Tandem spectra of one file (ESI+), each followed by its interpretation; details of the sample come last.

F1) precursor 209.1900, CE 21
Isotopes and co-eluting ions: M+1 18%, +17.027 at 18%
95.086 <3> C7H11+; 107.086 <2> C8H11+; 109.101 <2> C8H13+; 125.096 <3> C8H13O+ (loss of C6H12); 135.117 <3> C10H15+ (loss of C4H10O); 153.127 <5> C10H17O+ (loss of C4H8); 191.179 <2> C14H23+ (loss of H2O); 209.190 <100> C14H25O+ precursor
Assignment: Ion formula C14H25O+; adduct and structure open. (p = 1.00). Retention time: 2.7 min.
Structure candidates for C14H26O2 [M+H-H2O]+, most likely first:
2,4,7,9-Tetramethyl-5-decyne-4,7-diol, CC(C)CC(C)(O)C#CC(C)(O)CC(C)C (30%)
other (70%)

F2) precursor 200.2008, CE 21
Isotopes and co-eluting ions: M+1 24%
52.933 <2>; 74.096 <3> C4H12N+; 134.932 <2>; 140.143 <31> C9H18N+ (loss of C3H8O); 200.201 <100> C12H26NO+ precursor
Assignment: Ion formula C12H26NO+; adduct and structure open. (p = 0.98). Retention time: 0.8 min.

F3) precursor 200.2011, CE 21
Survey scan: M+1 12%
74.096 <2> C4H12N+; 80.948 <1>; 82.925 <1>; 98.997 <1>; 138.171 <1>; 140.143 <11> C9H18N+ (loss of C3H8O); 200.201 <100> C12H26NO+ precursor
Assignment: Ion formula C12H26NO+; adduct and structure open. (p = 0.91). Retention time: 2.9 min.

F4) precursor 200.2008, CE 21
70.947 <2>; 75.100 <3>; 100.969 <2>; 140.143 <26> C9H18N+ (loss of C3H8O); 167.099 <2>; 188.009 <5>; 192.939 <2>; 200.201 <100> C12H26NO+ precursor
Assignment: C12H26NO+; most likely C12H25NO as [M+H]+. No structure assigned. (p = 0.93). Retention time: 2.8 min.

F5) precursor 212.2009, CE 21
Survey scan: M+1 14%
57.066 <6>; 58.936 <4>; 77.970 <5>; 88.923 <5>; 112.112 <5> C7H14N+; 140.143 <27> C9H18N+ (loss of C4H8O); 152.143 <6> C10H18N+ (loss of C3H8O); 154.159 <9> C10H20N+ (loss of C3H6O); 212.201 <100> C13H26NO+ precursor
Assignment: Ion formula C13H26NO+; adduct and structure open. (p = 0.98). Retention time: 0.9 min.

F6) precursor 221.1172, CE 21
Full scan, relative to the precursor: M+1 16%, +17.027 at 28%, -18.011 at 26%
91.069 <4>; 137.096 <8> C9H13O+ (loss of C4H4O2); 156.140 <5>; 175.111 <4> C12H15O+ (loss of CH2O2); 221.117 <100> C13H17O3+ precursor
Assignment: Ion formula C13H17O3+; adduct and structure open. (p = 0.98). Retention time: 2.3 min.

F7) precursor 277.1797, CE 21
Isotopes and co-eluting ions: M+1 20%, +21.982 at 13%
98.973 <3>; 221.118 <6> C13H17O3+ (loss of C4H8); 235.169 <8> C15H23O2+ (loss of C2H2O); 268.234 <3>; 277.180 <100> C17H25O3+ precursor
Assignment: Ion formula C17H25O3+; adduct and structure open. (p = 0.95). Retention time: 3.0 min.
Structure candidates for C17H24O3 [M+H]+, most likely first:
COc1c2c(cc3c1OC(C)(C)CC3)OC(C)(C)CC2 (7%)
COc1cc(CC=C(C)C)c(O)c2c1CCC(C)(C)O2 (4%)
other (89%)

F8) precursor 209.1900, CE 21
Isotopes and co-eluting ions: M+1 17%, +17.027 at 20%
53.996 <1>; 57.070 <1> C4H9+; 83.086 <1> C6H11+; 95.086 <3> C7H11+; 109.101 <2> C8H13+; 111.081 <1> C7H11O+ (loss of C7H14); 123.117 <1> C9H15+ (loss of C5H10O); 125.096 <3> C8H13O+ (loss of C6H12); 135.117 <2> C10H15+ (loss of C4H10O); 138.939 <1>; 149.023 <1>; 149.133 <1> C11H17+ (loss of C3H8O); 153.127 <7> C10H17O+ (loss of C4H8); 191.180 <1> C14H23+ (loss of H2O); 209.190 <100> C14H25O+ precursor
Assignment: Ion formula C14H25O+; adduct and structure open. (p = 1.00). Retention time: 2.5 min.

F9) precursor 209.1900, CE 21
55.086 <3>; 74.928 <4>; 83.938 <3>; 125.096 <5> C8H13O+ (loss of C6H12); 149.132 <5> C11H17+ (loss of C3H8O); 153.128 <4> C10H17O+ (loss of C4H8); 209.190 <100> C14H25O+ precursor
Assignment: Ion formula C14H25O+; adduct and structure open. (p = 0.92). Retention time: 3.0 min.

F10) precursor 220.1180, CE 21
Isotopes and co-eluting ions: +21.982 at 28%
72.044 <3> C3H6NO+; 90.055 <33> C3H8NO2+; 116.034 <5> C4H6NO3+ (piece *C(=O)NCCC(=O)O); 184.097 <9> C9H14NO3+ (loss of 2 H2O); 202.108 <17> C9H16NO4+ (loss of H2O); 220.118 <100> C9H18NO5+ precursor
Assignment: [M+H]+, C9H17NO5, OCC(C)(C)C(O)C(=O)NCCC(=O)O, pantothenic acid [level 2]. Belongs to Organooxygen compounds. Retention time: 1.7 min.

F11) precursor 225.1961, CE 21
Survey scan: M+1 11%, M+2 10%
88.112 <3> C5H14N+; 91.866 <2>; 100.112 <9> C6H14N+ (piece *NC1CCCCC1); 102.128 <14> C6H16N+; 225.196 <100> C13H25N2O+ precursor
Assignment: C13H24N2O, seen as [M+H]+; assigned to Dicyclohexylurea, O=C(NC1CCCCC1)NC1CCCCC1. Likely class: Organic carbonic acids and derivatives. (p = 0.92). Retention time: 2.9 min.
Structure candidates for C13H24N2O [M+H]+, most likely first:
Dicyclohexylurea, O=C(NC1CCCCC1)NC1CCCCC1 (92%)
other (8%)

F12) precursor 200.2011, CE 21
69.941 <2>; 74.096 <3> C4H12N+; 140.143 <29> C9H18N+ (loss of C3H8O); 174.162 <2>; 200.201 <100> C12H26NO+ precursor
Assignment: Ion formula C12H26NO+; adduct and structure open. (p = 0.97). Retention time: 1.1 min.

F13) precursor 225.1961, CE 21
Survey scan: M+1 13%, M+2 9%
55.070 <2>; 100.112 <6> C6H14N+; 102.128 <5> C6H16N+; 109.907 <2>; 202.792 <3>; 225.196 <100> C13H25N2O+ precursor
Assignment: Ion formula C13H25N2O+; adduct and structure open. (p = 0.92). Retention time: 1.1 min.
Structure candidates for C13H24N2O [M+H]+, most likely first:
Dicyclohexylurea, O=C(NC1CCCCC1)NC1CCCCC1 (36%)
other (64%)

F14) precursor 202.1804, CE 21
113.052 <23>; 154.050 <21>; 170.154 <40> C10H20NO+ (loss of CH4O); 184.170 <100> C11H22NO+ (loss of H2O); 200.062 <49>; 202.180 <85> C11H24NO2+ precursor
Assignment: Ion formula C11H24NO2+; adduct and structure open. (p = 0.92). Retention time: 1.0 min.
Structure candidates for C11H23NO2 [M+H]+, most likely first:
11-aminoundecanoicacid, NCCCCCCCCCCC(=O)O (30%)
other (70%)

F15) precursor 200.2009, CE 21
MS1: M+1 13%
61.888 <2>; 74.096 <3> C4H12N+; 140.143 <30> C9H18N+ (loss of C3H8O); 200.201 <100> C12H26NO+ precursor
Assignment: Ion formula C12H26NO+; adduct and structure open. (p = 0.98). Retention time: 0.7 min.

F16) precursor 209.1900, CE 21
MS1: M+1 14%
57.070 <1> C4H9+; 83.086 <1> C6H11+; 95.086 <2> C7H11+; 97.065 <1> C6H9O+; 107.086 <1> C8H11+; 109.101 <2> C8H13+; 121.101 <1> C9H13+ (loss of C5H12O); 123.117 <1> C9H15+ (loss of C5H10O); 125.096 <2> C8H13O+ (loss of C6H12); 135.117 <3> C10H15+ (loss of C4H10O); 139.076 <1>; 139.112 <1> C9H15O+ (loss of C5H10); 148.864 <1>; 151.148 <1> C11H19+ (loss of C3H6O); 153.127 <5> C10H17O+ (loss of C4H8); 167.034 <1>; 191.179 <2> C14H23+ (loss of H2O); 209.190 <100> C14H25O+ precursor
Assignment: Ion formula C14H25O+; adduct and structure open. (p = 1.00). Retention time: 2.4 min.

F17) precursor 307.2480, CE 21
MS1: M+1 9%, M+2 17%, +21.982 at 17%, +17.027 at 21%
59.049 <100> C3H7O+; 80.948 <50>; 115.112 <19> C7H15O+; 173.154 <25> C10H21O2+; 271.282 <16>; 307.248 <78> C16H35O5+ precursor
Assignment: C16H35O5+; most likely C16H34O5 as [M+H]+. No structure assigned. Likely class: Organooxygen compounds. (p = 0.96). Retention time: 2.6 min.
Structure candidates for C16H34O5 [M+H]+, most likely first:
3-[3-[3-(3-butoxypropoxy)propoxy]propoxy]propan-1-ol, CCCCOCCCOCCCOCCCOCCCO (34%)
CCCCOCC(C)OCC(C)OCC(C)OCC(C)O (25%)
2-[2-[2-(2-butoxypropoxy)propoxy]propoxy]propan-1-ol, CCCCOC(C)COC(C)COC(C)COC(C)CO (6%)
other (35%)

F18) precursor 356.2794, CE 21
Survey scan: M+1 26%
58.065 <9> C3H8N+; 123.117 <2> C9H15+; 140.143 <3> C9H18N+; 286.011 <2>; 309.160 <1>; 332.043 <1>; 356.280 <100> C20H38NO4+ precursor
Assignment: C20H38NO4+; most likely C20H37NO4 as [M+H]+. No structure assigned. (p = 0.90). Retention time: 2.0 min.

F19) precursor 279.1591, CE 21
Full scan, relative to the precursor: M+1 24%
61.969 <8>; 80.948 <12>; 138.177 <9>; 149.023 <100> C8H5O3+; 167.034 <22> C8H7O4+; 216.901 <9>; 279.158 <14> C16H23O4+ precursor
Assignment: C16H23O4+; most likely C16H22O4 as [M+H]+. No structure assigned. Likely class: Benzene and substituted derivatives. (p = 0.98). Retention time: 0.6 min.
Structure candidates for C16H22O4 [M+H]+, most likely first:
Dibutyl phthalate, CCCCOC(=O)c1ccccc1C(=O)OCCCC (30%)
Octyl hydrogen phthalate, CCCCCCCCOC(=O)c1ccccc1C(=O)O (5%)
Diisobutyl phthalate, CC(C)COC(=O)c1ccccc1C(=O)OCC(C)C (5%)
MEHP, CCCCC(CC)COC(=O)c1ccccc1C(=O)O (4%)
other (56%)

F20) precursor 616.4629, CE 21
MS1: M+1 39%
71.054 <4>; 109.063 <4>; 115.076 <6> C6H11O2+; 117.091 <34> C6H13O2+; 175.133 <16> C9H19O3+; 233.174 <9> C12H25O4+; 599.436 <16> C30H63O11+ (loss of NH3); 616.463 <100> C30H66NO11+ precursor
Assignment: PPG (10), CC(O)COC(C)COC(C)COC(C)COC(C)COC(C)COC(C)COC(C)COC(C)COC(C)CO or a close isomer (C30H62O11, [M+NH4]+). (p = 0.91). Retention time: 2.4 min.
Structure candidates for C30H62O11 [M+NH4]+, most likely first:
PPG (10), CC(O)COC(C)COC(C)COC(C)COC(C)COC(C)COC(C)COC(C)COC(C)COC(C)CO (46%)
CC(O)COC(C)COC(C)COC(C)COC(C)COCC(C)OCC(C)OCC(C)OCC(C)OCC(C)O (10%)
other (44%)

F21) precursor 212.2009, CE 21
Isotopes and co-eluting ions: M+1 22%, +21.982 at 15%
66.014 <4>; 104.032 <4>; 112.112 <5> C7H14N+; 140.143 <25> C9H18N+ (loss of C4H8O); 154.159 <5> C10H20N+ (loss of C3H6O); 170.154 <5> C10H20NO+ (loss of C3H6); 212.201 <100> C13H26NO+ precursor
Assignment: Ion formula C13H26NO+; adduct and structure open. (p = 0.98). Retention time: 0.4 min.

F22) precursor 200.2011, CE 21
45.975 <2>; 74.096 <3> C4H12N+; 95.089 <3>; 140.143 <26> C9H18N+ (loss of C3H8O); 176.911 <3>; 200.201 <100> C12H26NO+ precursor
Assignment: Ion formula C12H26NO+; adduct and structure open. (p = 0.98). Retention time: 1.4 min.

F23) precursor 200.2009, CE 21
57.073 <2>; 74.097 <3> C4H12N+; 140.143 <31> C9H18N+ (loss of C3H8O); 188.009 <6>; 200.201 <100> C12H26NO+ precursor
Assignment: Ion formula C12H26NO+; adduct and structure open. (p = 1.00). Retention time: 2.6 min.

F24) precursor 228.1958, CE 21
103.131 <13>; 110.013 <12>; 175.148 <21> C13H19+ (loss of 2 H2O + NH3); 193.159 <15> C13H21O+ (loss of H2O + NH3); 211.169 <19> C13H23O2+ (loss of NH3); 216.040 <11>; 228.196 <100> C13H26NO2+ precursor
Assignment: Ion formula C13H26NO2+; adduct and structure open. (p = 0.96). Retention time: 2.7 min.

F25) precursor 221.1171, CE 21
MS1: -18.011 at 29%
60.027 <6>; 76.980 <6>; 161.097 <6> C11H13O+ (loss of C2H4O2); 165.055 <7> C9H9O3+ (loss of C4H8); 181.928 <6>; 203.106 <6> C13H15O2+ (loss of H2O); 221.117 <100> C13H17O3+ precursor
Assignment: Ion formula C13H17O3+; adduct and structure open. (p = 0.94). Retention time: 3.1 min.
Structure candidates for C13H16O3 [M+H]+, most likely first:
1-(4-Hydroxy-2,2-dimethylchroman-6-yl)ethanone, CC(=O)c1ccc2c(c1)C(O)CC(C)(C)O2 (14%)
6-hydroxy-2,2,7,8-tetramethyl-3H-chromen-4-one, Cc1c(O)cc2c(c1C)OC(C)(C)CC2=O (4%)
other (82%)

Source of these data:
Species: Homo sapiens; human cytomegalovirus
Acquired on: Thermo Orbitrap Exploris 240
Preparation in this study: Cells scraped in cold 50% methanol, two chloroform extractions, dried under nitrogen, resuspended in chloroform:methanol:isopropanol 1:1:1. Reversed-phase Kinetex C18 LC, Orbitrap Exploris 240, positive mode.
This injection: time: 72 hours post infection; material: cultured primary fibroblast cells; method: positive mode, reversed phase C18; strain: primary human foreskin fibroblasts (HFF); treatment: HCMV infection with vehicle (water)
Data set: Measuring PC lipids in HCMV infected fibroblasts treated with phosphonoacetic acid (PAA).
